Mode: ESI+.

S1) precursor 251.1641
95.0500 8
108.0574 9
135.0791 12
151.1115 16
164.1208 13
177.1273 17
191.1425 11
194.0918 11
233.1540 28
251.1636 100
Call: The ion is C15H23O3+. Confidence 1.00. Elutes at 6.1 min.
Annotated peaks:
- 251.1636 precursor
- 233.1540 C15H21O2+ (loss of H2O)
- 191.1425 C13H19O+ (loss of C2H4O2)
- 177.1273 C12H17O+ (loss of C3H6O2)
- 151.1115 C10H15O+ (loss of C5H8O2)
- 108.0574 C7H8O+•
- 95.0500 C6H7O+ (loss of C9H16O2)

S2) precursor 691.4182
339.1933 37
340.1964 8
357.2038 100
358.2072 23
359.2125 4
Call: The ion is C40H60NaO8+. Confidence 0.97. Elutes at 6.1 min.
Annotated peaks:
- 357.2038 C20H30NaO4+
- 339.1933 C20H28NaO3+

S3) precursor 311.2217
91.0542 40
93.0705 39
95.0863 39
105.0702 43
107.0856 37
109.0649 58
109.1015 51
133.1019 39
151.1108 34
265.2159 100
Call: The ion is C18H31O4+. Confidence 0.99. Elutes at 6.3 min.
Annotated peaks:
- 265.2159 C17H29O2+ (loss of CH2O2)
- 151.1108 C10H15O+ (loss of C8H16O3)
- 133.1019 C10H13+ (loss of C8H18O4)
- 109.1015 C8H13+
- 109.0649 C7H9O+
- 107.0856 C8H11+
- 105.0702 C8H9+
- 95.0863 C7H11+
- 93.0705 C7H9+
- 91.0542 C7H7+

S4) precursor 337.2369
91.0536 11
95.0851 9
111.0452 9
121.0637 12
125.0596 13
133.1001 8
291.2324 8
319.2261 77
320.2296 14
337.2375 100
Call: C20H33O4+; most likely C20H32O4 as [M+H]+. No structure assigned. Confidence 0.94. Elutes at 6.4 min.
Annotated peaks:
- 337.2375 precursor
- 319.2261 C20H31O3+ (loss of H2O)
- 291.2324 C19H31O2+ (loss of CH2O2)
- 125.0596 C7H9O2+
- 95.0851 C7H11+
- 91.0536 C7H7+

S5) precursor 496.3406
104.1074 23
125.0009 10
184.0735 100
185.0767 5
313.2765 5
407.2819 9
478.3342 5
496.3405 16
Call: Level 3: LPC 16:0 | C24H50NO7P | [M+H]+. Branching and the place of the chain on the backbone are not determined. Elutes at 6.6 min.
Annotated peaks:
- 496.3405 precursor
- 184.0735 C5H15NO4P+
- 104.1074 C5H14NO+

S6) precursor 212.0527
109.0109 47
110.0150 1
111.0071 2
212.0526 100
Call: The ion is C13H10NS+. Likely class: Benzothiazoles. Confidence 1.00. Elutes at 6.7 min.
Annotated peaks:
- 212.0526 precursor
- 109.0109 C6H5S+ (loss of C7H5N)

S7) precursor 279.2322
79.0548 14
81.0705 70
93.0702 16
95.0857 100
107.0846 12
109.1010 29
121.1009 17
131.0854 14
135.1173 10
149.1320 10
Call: [M+H]+ of C18H30O2. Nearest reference: FA 18:3; the fit is partial. The chain is known only by its carbons and double bonds. Belongs to fatty acid. Elutes at 6.7 min.
Annotated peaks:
- 149.1320 C11H17+ (loss of C7H14O2)
- 135.1173 C10H15+ (loss of C8H16O2)
- 131.0854 C10H11+ (loss of C8H20O2)
- 121.1009 C9H13+ (loss of C9H18O2)
- 109.1010 C8H13+ (loss of C10H18O2)
- 107.0846 C8H11+ (loss of C10H20O2)
- 95.0857 C7H11+ (loss of C11H20O2)
- 93.0702 C7H9+ (loss of C11H22O2)
- 81.0705 C6H9+ (loss of C12H22O2)
- 79.0548 C6H7+

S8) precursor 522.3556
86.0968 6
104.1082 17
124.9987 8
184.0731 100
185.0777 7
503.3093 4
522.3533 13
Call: [M+H]+ of LPC 18:1, C26H52NO7P (rule-based lipid annotation). The chain is known only by its carbons and double bonds. Elutes at 6.8 min.
Annotated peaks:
- 522.3533 precursor
- 184.0731 C5H15NO4P+
- 86.0968 C5H12N+

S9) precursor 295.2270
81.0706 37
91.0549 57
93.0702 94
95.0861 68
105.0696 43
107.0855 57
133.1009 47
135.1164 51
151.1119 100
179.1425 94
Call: C18H31O3+; most likely C18H30O3 as [M+H]+. No structure assigned. Confidence 0.92. Elutes at 6.9 min.
Annotated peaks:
- 179.1425 C12H19O+ (loss of C6H12O2)
- 151.1119 C10H15O+ (loss of C8H16O2)
- 135.1164 C10H15+ (loss of C8H16O3)
- 133.1009 C10H13+ (loss of C8H18O3)
- 107.0855 C8H11+ (loss of C10H20O3)
- 105.0696 C8H9+ (loss of C10H22O3)
- 95.0861 C7H11+
- 93.0702 C7H9+
- 91.0549 C7H7+
- 81.0706 C6H9+

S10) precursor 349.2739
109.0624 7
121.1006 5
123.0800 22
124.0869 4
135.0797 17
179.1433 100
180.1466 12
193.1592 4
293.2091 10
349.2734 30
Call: C22H37O3+; most likely C22H36O3 as [M+H]+. No structure assigned. Confidence 0.95. Elutes at 7.3 min.
Chance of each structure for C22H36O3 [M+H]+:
- 12,15-Epoxy-13,14-dimethyleicosa-10,12,14-trienoic acid, CCCCCc1oc(C=CCCCCCCCCC(=O)O)c(C)c1C: 0.50
- 10-(4-octylfuran-3-yl)dec-8-enoic acid, CCCCCCCCc1cocc1CC=CCCCCCCC(=O)O: 0.04
- other: 0.46
Annotated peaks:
- 349.2734 precursor
- 179.1433 C12H19O+ (loss of C10H18O2)
- 135.0797 C9H11O+
- 123.0800 C8H11O+
- 121.1006 C9H13+

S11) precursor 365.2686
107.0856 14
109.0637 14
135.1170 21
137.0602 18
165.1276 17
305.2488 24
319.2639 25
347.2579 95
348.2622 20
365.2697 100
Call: The ion is C22H37O4+. Confidence 0.98. Elutes at 7.8 min.
Annotated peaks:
- 365.2697 precursor
- 347.2579 C22H35O3+ (loss of H2O)
- 319.2639 C21H35O2+ (loss of CH2O2)
- 305.2488 C20H33O2+ (loss of C2H4O2)
- 165.1276 C11H17O+
- 137.0602 C8H9O2+
- 135.1170 C10H15+
- 107.0856 C8H11+

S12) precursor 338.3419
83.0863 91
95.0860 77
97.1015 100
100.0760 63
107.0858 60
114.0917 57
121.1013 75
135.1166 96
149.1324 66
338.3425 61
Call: The ion is C22H44NO+. Likely class: Fatty Acyls. Confidence 1.00. Elutes at 9.5 min.
Annotated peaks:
- 338.3425 precursor
- 149.1324 C11H17+ (loss of C11H27NO)
- 135.1166 C10H15+
- 121.1013 C9H13+
- 114.0917 C6H12NO+
- 107.0858 C8H11+
- 100.0760 C5H10NO+
- 97.1015 C7H13+
- 95.0860 C7H11+
- 83.0863 C6H11+

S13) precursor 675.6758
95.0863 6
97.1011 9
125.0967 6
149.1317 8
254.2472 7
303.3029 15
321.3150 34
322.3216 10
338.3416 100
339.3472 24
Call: The ion is C44H87N2O2+. Likely class: Fatty Acyls. Confidence 0.99. Elutes at 9.5 min.
Annotated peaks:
- 338.3416 C22H44NO+
- 321.3150 C22H41O+
- 254.2472 C16H32NO+
- 149.1317 C11H17+
- 125.0967 C8H13O+
- 97.1011 C7H13+
- 95.0863 C7H11+

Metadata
Sample origin: Halymenia
MS platform: maXis
Preparation in this study: 50% methanol/water extracts of dried seaweed; LC-MS/MS on a Bruker maXis qTOF.
Material: seaweed thallus
Extract: 50% methanol/water
Project: Macroalgae samples from Kona, HI
Tags: seaweed, macroalgae
